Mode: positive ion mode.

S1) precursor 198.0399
[181.0329, 11] [180.0293, 100] [C8H6NO4+] [152.0344, 52] [C7H6NO3+] [146.9616, 10] [140.0707, 9] [128.9508, 12] [124.0394, 9] [C6H6NO2+] [108.0444, 7] [C6H6NO+] [96.0445, 26] [C5H6NO+] [81.0338, 10] [C5H5O+]
Call: Ion C8H8NO5+, likely [M+H]+ of C8H7NO5; structure open. Retention time: 59 s.
Ranked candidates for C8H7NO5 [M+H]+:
  0.20 TRIBOA, O=C1C(O)Oc2cc(O)ccc2N1O
  0.80 not listed

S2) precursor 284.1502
[284.1539, 12] [267.1421, 21] [266.1387, 100] [C14H20NO4+] [248.1284, 13] [C14H18NO3+] [134.0965, 18] [C9H12N+] [122.0966, 25] [C8H12N+] [106.0733, 4] [105.0700, 47] [C8H9+] [98.9843, 7]
Call: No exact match. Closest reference: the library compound, OCC(O)C(O)C(O)C(CO)NCCc1ccccc1 ([M+H]+ 286.1649), shifted by -2.0157 (-H2). Formula C14H21NO5, [M+H]+. Likely change: two fewer hydrogens (one more ring or double bond). The formula is firmer than the structure. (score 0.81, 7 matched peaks). Retention time: 61 s.

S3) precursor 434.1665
[273.1170, 15] [272.1128, 100] [C12H18NO6+] [254.1065, 11] [239.0233, 14] [218.0815, 26] [C12H12NO3+] [198.0786, 9] [163.0395, 12] [C9H7O3+] [150.0550, 24] [C8H8NO2+] [132.0445, 21] [C8H6NO+] [120.0458, 8]
Call: Ion C18H28NO11+, likely [M+H]+ of C18H27NO11; structure open. Retention time: 61 s.
Ranked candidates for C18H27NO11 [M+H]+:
  0.11 O=C(O)c1ccccc1NCC(O)C(OC1OC(CO)C(O)C(O)C1O)C(O)CO (in silico)
  0.06 O=C(O)c1ccccc1NCC(O)C(O)C(O)COC1OC(CO)C(O)C(O)C1O (in silico)
  0.03 O=C(O)c1ccccc1NCC(O)C(O)C(CO)OC1OC(CO)C(O)C(O)C1O (in silico)
  0.80 not listed

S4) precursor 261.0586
[261.0582, 100] [C8H14NaO8+ precursor] [243.0479, 6] [C8H12NaO7+] [237.9090, 3] [230.0363, 3] [229.0322, 33] [C7H10NaO7+] [171.0132, 3] [C3H7O8+] [169.0107, 3] [C5H6NaO5+] [109.0286, 4] [C6H5O2+] [86.0974, 2] [84.9606, 2]
Call: Ion C8H14NaO8+, likely [M+Na]+ of C8H14O8; structure open. Retention time: 62 s.
Ranked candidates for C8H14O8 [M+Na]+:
  0.25 COC1(C(=O)O)OC(CO)C(O)C(O)C1O
  0.03 COC1OC(C(O)C(=O)O)C(O)C(O)C1O (in silico)
  0.72 not listed

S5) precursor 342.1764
[182.0451, 25] [C8H8NO4+] [180.0320, 7] [164.0344, 100] [C8H6NO3+] [163.0968, 7] [C7H15O4+] [136.0394, 11] [127.0392, 5] [C6H7O3+] [117.0911, 59] [C6H13O2+] [99.0805, 8] [C6H11O+] [97.0286, 6] [C5H5O2+] [85.0286, 18] [C4H5O2+]
Call: Ion formula C13H28NO9+; adduct and structure open. Retention time: 64 s.

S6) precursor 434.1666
[273.1161, 15] [272.1128, 100] [C12H18NO6+] [254.1027, 13] [C12H16NO5+] [236.0957, 6] [218.0815, 27] [C12H12NO3+] [200.0706, 5] [C12H10NO2+] [150.0552, 22] [C8H8NO2+] [138.0554, 6] [C7H8NO2+] [132.0446, 18] [C8H6NO+] [120.0445, 9] [C7H6NO+]
Call: Ion C18H28NO11+, likely [M+H]+ of C18H27NO11; structure open. Retention time: 67 s.
Ranked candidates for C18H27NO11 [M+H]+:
  0.11 O=C(O)c1ccccc1NCC(O)C(OC1OC(CO)C(O)C(O)C1O)C(O)CO (in silico)
  0.06 O=C(O)c1ccccc1NCC(O)C(O)C(O)COC1OC(CO)C(O)C(O)C1O (in silico)
  0.03 O=C(O)c1ccccc1NCC(O)C(O)C(CO)OC1OC(CO)C(O)C(O)C1O (in silico)
  0.80 not listed

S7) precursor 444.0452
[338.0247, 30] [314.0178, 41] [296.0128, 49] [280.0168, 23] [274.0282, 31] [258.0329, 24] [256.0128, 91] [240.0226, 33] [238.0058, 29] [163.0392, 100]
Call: No confident match or formula. Retention time: 67 s.

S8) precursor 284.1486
[267.1427, 18] [266.1386, 100] [C14H20NO4+] [248.1318, 12] [217.0377, 11] [203.0205, 8] [201.0096, 9] [185.0451, 9] [C8H9O5+] [134.0966, 23] [C9H12N+] [119.0341, 18] [C4H7O4+] [105.0701, 38] [C8H9+]
Call: Ion C14H22NO5+, likely [M+H]+ of C14H21NO5; structure open. Retention time: 68 s.
Ranked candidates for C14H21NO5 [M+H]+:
  0.14 3,4,5,6-tetrahydroxy-2-(2-phenylethylamino)hexanal, O=CC(NCCc1ccccc1)C(O)C(O)C(O)CO
  0.05 OCC1OC(O)(CNCCc2ccccc2)C(O)C1O (in silico)
  0.05 OC1COC(O)(CNCCc2ccccc2)C(O)C1O (in silico)
  0.03 OCC1(O)OC(CNCCc2ccccc2)C(O)C1O
  0.73 not listed

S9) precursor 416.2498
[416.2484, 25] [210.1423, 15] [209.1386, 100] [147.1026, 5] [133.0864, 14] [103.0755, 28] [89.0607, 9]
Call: No annotation. Retention time: 72 s.

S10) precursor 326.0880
[165.0409, 12] [164.0344, 100] [C8H6NO3+] [145.0514, 5] [136.0394, 12] [C7H6NO2+] [127.0391, 6] [C6H7O3+] [97.0295, 5] [85.0286, 15] [C4H5O2+]
Call: Ion C14H16NO8+, likely [M+H]+ of C14H15NO8; structure open. Retention time: 72 s.
Ranked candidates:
  0.06 DIBOA + O-Hex, O=C1C(OC2OC(CO)C(O)C(O)C2O)Oc2ccccc2N1O as [M+H-H2O]+
  0.04 O=C1Nc2c(OC3OC(CO)C(O)C(O)C3O)cccc2C1=O as [M+H]+ (in silico)
  0.03 O=C1Nc2ccc(OC3OC(CO)C(O)C(O)C3O)cc2C1=O as [M+H]+ (in silico)
  0.87 not listed

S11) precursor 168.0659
[168.0658, 11] [C8H10NO3+ precursor] [111.0635, 8] [110.0602, 100] [C6H8NO+] [84.9599, 16]
Call: Ion C8H10NO3+, likely [M+H]+ of C8H9NO3; structure open. Retention time: 74 s.

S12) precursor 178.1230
[178.1227, 100] [C11H16NO+ precursor] [152.0345, 3] [151.0588, 3] [150.0551, 25] [122.0601, 3] [C7H8NO+] [120.0525, 5] [119.0493, 46] [C8H7O+] [96.0444, 5] [C5H6NO+] [95.0491, 3] [C6H7O+] [91.0543, 15] [C7H7+]
Call: Ion formula C11H16NO+; adduct and structure open. Retention time: 75 s.

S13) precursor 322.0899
[322.0900, 75] [C13H17NNaO7+ precursor] [232.9326, 6] [205.8513, 5] [202.0501, 10] [C11H8NO3+] [186.0473, 10] [185.0449, 90] [C8H9O5+] [179.0368, 6] [160.0369, 100] [C7H7NNaO2+] [143.0327, 12] [116.0717, 21]
Call: Ion C13H17NNaO7+, likely [M+Na]+ of C13H17NO7; structure open. Retention time: 77 s.
Ranked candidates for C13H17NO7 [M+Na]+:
  0.36 anthraniloyl-O-glucose, Nc1ccccc1C(=O)OC1OC(CO)C(O)C(O)C1O
  0.07 O=C(O)c1ccccc1NC1OC(CO)C(O)C(O)C1O
  0.57 not listed

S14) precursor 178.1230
[178.1227, 100] [C11H16NO+ precursor] [151.0589, 2] [150.0551, 20] [135.0316, 2] [120.0526, 4] [119.0493, 48] [C8H7O+] [105.0700, 9] [C8H9+] [96.0445, 3] [C5H6NO+] [91.0543, 14] [C7H7+]
Call: Ion formula C11H16NO+; adduct and structure open. Retention time: 81 s.

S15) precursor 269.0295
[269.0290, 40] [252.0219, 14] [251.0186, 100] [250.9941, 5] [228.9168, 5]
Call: Unassigned. Retention time: 84 s.

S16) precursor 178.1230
[178.1227, 100] [C11H16NO+ precursor] [150.0551, 16] [120.0808, 16] [C8H10N+] [120.0526, 5] [119.0493, 45] [C8H7O+] [105.0700, 9] [C8H9+] [96.0443, 2] [C5H6NO+] [91.0543, 14] [C7H7+]
Call: Ion formula C11H16NO+; adduct and structure open. Retention time: 86 s.
Ranked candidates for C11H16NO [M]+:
  0.30 [(E)-2-(4-hydroxyphenyl)ethenyl]-trimethylazanium, C[N+](C)(C)C=Cc1ccc(O)cc1
  0.70 not listed

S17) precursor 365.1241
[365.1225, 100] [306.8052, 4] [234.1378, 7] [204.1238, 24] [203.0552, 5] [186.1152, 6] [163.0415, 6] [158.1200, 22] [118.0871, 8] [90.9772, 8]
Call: Unassigned. Retention time: 91 s.

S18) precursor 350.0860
[350.0864, 18] [C14H17NNaO8+ precursor] [220.1579, 5] [189.0382, 9] [188.0320, 100] [C8H7NNaO3+] [185.0449, 13] [C8H9O5+] [90.9767, 15]
Call: Ion C14H17NNaO8+, likely [M+Na]+ of C14H17NO8; structure open. Retention time: 91 s.
Ranked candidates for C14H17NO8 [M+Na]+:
  0.33 HBOA + O-Hex, O=C1Nc2ccccc2OC1OC1OC(CO)C(O)C(O)C1O
  0.05 O=C1Oc2ccccc2NC1OC1OC(CO)C(O)C(O)C1O
  0.62 not listed

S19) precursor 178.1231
[178.1228, 100] [C11H16NO+ precursor] [151.0585, 2] [150.0552, 19] [120.0809, 3] [C8H10N+] [120.0525, 5] [119.0493, 47] [C8H7O+] [91.0543, 15] [C7H7+]
Call: Ion formula C11H16NO+; adduct and structure open. Retention time: 92 s.

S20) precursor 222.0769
[178.1228, 17] [177.0742, 13] [176.0708, 100] [C10H10NO2+] [164.0427, 9] [163.0392, 70] [C9H7O3+] [158.0603, 20] [C10H8NO+] [155.9750, 9] [148.0758, 22] [C9H10NO+] [130.0653, 50] [C9H8N+] [119.0493, 19] [C8H7O+]
Call: Ion C11H12NO4+, likely [M+H]+ of C11H11NO4; structure open. Retention time: 94 s.

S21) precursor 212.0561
[195.0479, 14] [194.0450, 100] [C9H8NO4+] [166.0504, 30] [C8H8NO3+] [140.0707, 15] [C7H10NO2+] [138.0551, 41] [C7H8NO2+] [134.0237, 13] [C7H4NO2+] [123.0457, 10] [110.0612, 11] [106.0299, 10] [88.0759, 24]
Call: Ion C9H10NO5+, likely [M+H]+ of C9H9NO5; structure open. Retention time: 95 s.
Ranked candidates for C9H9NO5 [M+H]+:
  0.42 DIMBOA, COc1ccc2c(c1)OC(O)C(=O)N2O
  0.04 COc1ccc(O)c(NC(=O)C(=O)O)c1 (in silico)
  0.54 not listed

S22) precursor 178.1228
[178.1227, 100] [C11H16NO+ precursor] [151.0587, 2] [150.0551, 22] [135.0317, 2] [122.0602, 2] [C7H8NO+] [121.0648, 26] [C8H9O+] [120.0525, 5] [119.0492, 47] [C8H7O+] [95.0492, 2] [C6H7O+] [91.0543, 15] [C7H7+]
Call: Ion formula C11H16NO+; adduct and structure open. Retention time: 99 s.

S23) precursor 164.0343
[164.0343, 100] [C8H6NO3+ precursor] [137.0428, 4] [136.0394, 45] [C7H6NO2+] [108.0444, 10] [C6H6NO+] [81.0529, 5] [80.0497, 74] [C5H6N+]
Call: Ion formula C8H6NO3+; adduct and structure open. Retention time: 102 s.

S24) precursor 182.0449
[165.0377, 12] [164.0342, 100] [C8H6NO3+] [136.0393, 21] [C7H6NO2+] [108.0444, 4] [C6H6NO+] [80.0496, 24] [C5H6N+]
Call: Ion formula C8H8NO4+; adduct and structure open. Retention time: 103 s.

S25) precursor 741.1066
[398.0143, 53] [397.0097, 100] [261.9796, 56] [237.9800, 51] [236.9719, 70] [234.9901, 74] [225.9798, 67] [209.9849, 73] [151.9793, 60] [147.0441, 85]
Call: Unassigned. Retention time: 104 s.

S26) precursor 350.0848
[350.0850, 100] [C14H17NNaO8+ precursor] [220.1195, 6] [189.0369, 1] [188.0319, 12] [C8H7NNaO3+] [185.0422, 8] [C6H10NaO5+] [177.0569, 3] [C13H7N+•] [153.0927, 2] [137.0615, 2] [136.0635, 3] [129.0924, 3]
Call: Ion C14H17NNaO8+, likely [M+Na]+ of C14H17NO8; structure open. Retention time: 105 s.

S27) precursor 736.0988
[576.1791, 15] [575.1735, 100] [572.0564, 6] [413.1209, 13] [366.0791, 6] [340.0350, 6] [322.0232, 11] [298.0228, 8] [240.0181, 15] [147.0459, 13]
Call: Unassigned. Retention time: 106 s.

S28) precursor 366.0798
[366.0795, 100] [C14H17NNaO9+ precursor] [271.1110, 6] [231.0475, 11] [C7H12NaO7+] [204.0665, 6] [C11H10NO3+] [204.0293, 2] [C10H6NO4+] [203.0531, 10] [C6H12NaO6+] [186.0162, 7] [C8H5NNaO3+] [185.0420, 22] [C6H10NaO5+] [96.0189, 2] [85.0292, 5] [C4H5O2+]
Call: Ion C14H17NNaO9+, likely [M+Na]+ of C14H17NO9; structure open. Retention time: 108 s.

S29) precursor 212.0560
[195.0484, 13] [194.0449, 100] [C9H8NO4+] [167.0535, 9] [166.0500, 74] [C8H8NO3+] [138.0550, 6] [C7H8NO2+] [123.0442, 7] [C7H7O2+] [122.0601, 6] [C7H8NO+] [110.0601, 7] [C6H8NO+] [95.0492, 7] [C6H7O+] [84.9598, 4]
Call: Ion formula C9H10NO5+; adduct and structure open. Class: Benzoxazines. Retention time: 110 s.

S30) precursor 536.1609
[329.1130, 9] [212.0555, 24] [C9H10NO5+] [195.0484, 10] [194.0449, 100] [C9H8NO4+] [167.0537, 9] [166.0500, 87] [C8H8NO3+] [145.0497, 9] [127.0391, 9] [97.0284, 6] [85.0285, 12] [C4H5O2+]
Call: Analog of DIMBOA + O-Hex (COc1ccc2c(c1)OC(OC1OC(CO)C(O)C(O)C1O)C(=O)N2O); mass difference +162.0528, +C6H10O5. So [M+H]+ of C21H29NO15. Most simply a hexose added (glycoside), position undetermined. Treat the relationship as a lead only. Retention time: 110 s.

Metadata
Sample origin: Zea mays
Acquired on: Q-Exactive
Study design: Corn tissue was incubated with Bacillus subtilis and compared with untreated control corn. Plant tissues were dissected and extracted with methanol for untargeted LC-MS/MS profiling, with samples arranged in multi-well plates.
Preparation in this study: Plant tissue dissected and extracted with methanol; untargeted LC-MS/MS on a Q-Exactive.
Extract: methanol
Treatment: untreated control
Material: corn plant tissue
Dataset: Corn-Bacillus Interaction V
Tags: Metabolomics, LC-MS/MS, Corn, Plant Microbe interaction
